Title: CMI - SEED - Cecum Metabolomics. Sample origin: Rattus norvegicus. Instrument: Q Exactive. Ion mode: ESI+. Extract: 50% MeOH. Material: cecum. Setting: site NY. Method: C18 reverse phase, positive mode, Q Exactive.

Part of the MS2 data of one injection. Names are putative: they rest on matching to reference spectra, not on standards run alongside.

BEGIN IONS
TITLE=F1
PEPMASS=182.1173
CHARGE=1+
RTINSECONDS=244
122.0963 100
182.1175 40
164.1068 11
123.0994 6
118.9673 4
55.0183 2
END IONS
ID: Composition C10H16NO2+; not identified further. Confidence 1.00.
Peak formulas, by exact mass: m/z 122.0963 C8H12N+; m/z 164.1068 C10H14NO+; m/z 182.1175 precursor

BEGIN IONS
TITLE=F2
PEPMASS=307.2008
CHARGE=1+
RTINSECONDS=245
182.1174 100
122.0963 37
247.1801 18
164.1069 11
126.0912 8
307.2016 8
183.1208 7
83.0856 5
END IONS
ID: Best ion formula, uncertain: C17H27N2O3+. Confidence 0.51.
Peak formulas, by exact mass: m/z 83.0856 C6H11+; m/z 122.0963 C8H12N+; m/z 126.0912 C7H12NO+; m/z 164.1069 C10H14NO+; m/z 182.1174 C10H16NO2+; m/z 247.1801 C15H23N2O+; m/z 307.2016 precursor

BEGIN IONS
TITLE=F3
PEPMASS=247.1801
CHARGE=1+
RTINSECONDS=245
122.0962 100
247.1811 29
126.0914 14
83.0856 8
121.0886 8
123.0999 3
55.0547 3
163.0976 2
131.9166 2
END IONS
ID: Composition C15H23N2O+; not identified further. Confidence 0.98.
Peak formulas, by exact mass: m/z 83.0856 C6H11+; m/z 122.0962 C8H12N+; m/z 126.0914 C7H12NO+; m/z 247.1811 precursor

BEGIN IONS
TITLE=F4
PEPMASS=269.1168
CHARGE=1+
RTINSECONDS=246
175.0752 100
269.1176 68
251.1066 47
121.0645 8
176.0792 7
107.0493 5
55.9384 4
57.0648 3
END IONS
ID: Composition C17H17O3+; not identified further. Confidence 1.00.
Peak formulas, by exact mass: m/z 107.0493 C7H7O+; m/z 121.0645 C8H9O+; m/z 175.0752 C11H11O2+; m/z 251.1066 C17H15O2+; m/z 269.1176 precursor

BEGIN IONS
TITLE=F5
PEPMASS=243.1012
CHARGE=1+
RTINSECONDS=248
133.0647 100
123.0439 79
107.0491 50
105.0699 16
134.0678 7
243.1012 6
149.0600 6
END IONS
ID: [M+H]+, C15H14O3, Oc1ccc(C2COc3cc(O)ccc3C2)cc1, Equol [level 2].
Peak formulas, by exact mass: m/z 105.0699 C8H9+; m/z 107.0491 C7H7O+ hydroxybenzyl; m/z 123.0439 C7H7O2+; m/z 133.0647 C9H9O+; m/z 149.0600 C9H9O2+; m/z 243.1012 precursor

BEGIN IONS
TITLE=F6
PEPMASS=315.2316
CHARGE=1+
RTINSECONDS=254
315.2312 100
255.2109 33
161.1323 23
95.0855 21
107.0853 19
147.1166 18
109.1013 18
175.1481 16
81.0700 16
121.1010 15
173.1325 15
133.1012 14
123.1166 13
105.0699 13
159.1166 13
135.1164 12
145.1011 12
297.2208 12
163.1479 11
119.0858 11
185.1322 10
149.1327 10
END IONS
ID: Composition C21H31O2+; not identified further. Confidence 1.00.
Peak formulas, by exact mass: m/z 81.0700 C6H9+; m/z 95.0855 C7H11+; m/z 105.0699 C8H9+; m/z 107.0853 C8H11+; m/z 109.1013 C8H13+; m/z 119.0858 C9H11+; m/z 121.1010 C9H13+; m/z 123.1166 C9H15+; m/z 133.1012 C10H13+; m/z 135.1164 C10H15+; m/z 145.1011 C11H13+; m/z 147.1166 C11H15+; m/z 149.1327 C11H17+; m/z 159.1166 C12H15+; m/z 161.1323 C12H17+; m/z 163.1479 C12H19+; m/z 173.1325 C13H17+; m/z 175.1481 C13H19+; m/z 185.1322 C14H17+; m/z 255.2109 C19H27+; m/z 297.2208 C21H29O+; m/z 315.2312 precursor

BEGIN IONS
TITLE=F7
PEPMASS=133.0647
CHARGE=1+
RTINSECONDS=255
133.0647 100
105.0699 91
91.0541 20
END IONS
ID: Likely formula C9H8O ([M+H]+, ion C9H9O+). Confidence 0.95.
Chance of each structure for C9H8O [M+H]+: 0.08 cinnamaldehyde, O=CC=Cc1ccccc1; 0.07 3,4-dimethylidenecyclohexa-1,5-diene-1-carbaldehyde, C=c1ccc(C=O)cc1=C; 0.05 1-Indanone, O=C1CCc2ccccc21; 0.04 bicyclo[3.3.1]nona-1(8),5(9),6-trien-2-one, O=C1CCc2cccc1c2; 0.76 something else
Peak formulas, by exact mass: m/z 91.0541 C7H7+; m/z 105.0699 C8H9+; m/z 133.0647 precursor

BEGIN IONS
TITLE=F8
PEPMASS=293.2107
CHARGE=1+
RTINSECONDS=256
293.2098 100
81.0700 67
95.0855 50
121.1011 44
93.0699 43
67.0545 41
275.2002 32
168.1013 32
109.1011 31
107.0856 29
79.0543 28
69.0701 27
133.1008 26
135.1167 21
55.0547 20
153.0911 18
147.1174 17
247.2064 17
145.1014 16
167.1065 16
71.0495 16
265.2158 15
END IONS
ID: Composition C18H29O3+; not identified further. Class: Fatty Acyls. Confidence 1.00.
Peak formulas, by exact mass: m/z 55.0547 C4H7+; m/z 67.0545 C5H7+; m/z 69.0701 C5H9+; m/z 71.0495 C4H7O+; m/z 79.0543 C6H7+; m/z 81.0700 C6H9+; m/z 93.0699 C7H9+; m/z 95.0855 C7H11+; m/z 107.0856 C8H11+; m/z 109.1011 C8H13+; m/z 121.1011 C9H13+; m/z 133.1008 C10H13+; m/z 135.1167 C10H15+; m/z 145.1014 C11H13+; m/z 147.1174 C11H15+; m/z 153.0911 C9H13O2+; m/z 167.1065 C10H15O2+; m/z 247.2064 C17H27O+; m/z 265.2158 C17H29O2+; m/z 275.2002 C18H27O2+; m/z 293.2098 precursor
